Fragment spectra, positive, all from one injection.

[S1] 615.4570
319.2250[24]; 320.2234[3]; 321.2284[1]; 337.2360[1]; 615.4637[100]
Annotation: The ion is C36H64NaO6+. Likely class: Fatty Acyls. (p = 0.96). Retention 316 s.

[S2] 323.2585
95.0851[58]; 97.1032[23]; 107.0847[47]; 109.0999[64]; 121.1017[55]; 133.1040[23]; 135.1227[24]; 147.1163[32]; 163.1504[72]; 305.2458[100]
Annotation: The ion is C20H35O3+. (p = 0.99). Retention 225 s.

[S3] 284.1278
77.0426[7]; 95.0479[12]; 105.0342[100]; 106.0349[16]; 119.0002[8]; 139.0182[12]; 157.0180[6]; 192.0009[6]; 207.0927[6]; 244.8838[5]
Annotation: Assigned ions: 105.0342 C7H5O+, 95.0479 C6H7O+. The ion is C17H18NO3+. (p = 1.00). Retention 195 s.

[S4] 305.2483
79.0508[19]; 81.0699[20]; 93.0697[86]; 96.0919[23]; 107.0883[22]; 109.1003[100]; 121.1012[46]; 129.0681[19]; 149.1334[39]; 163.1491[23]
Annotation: Assigned ions: 121.1012 C9H13+, 109.1003 C8H13+, 93.0697 C7H9+. The ion is C20H33O2+. (p = 1.00). Retention 252 s.

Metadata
Instrument: Maxis II HD Bruker q-TOF
Sample: run type: standard
Dataset: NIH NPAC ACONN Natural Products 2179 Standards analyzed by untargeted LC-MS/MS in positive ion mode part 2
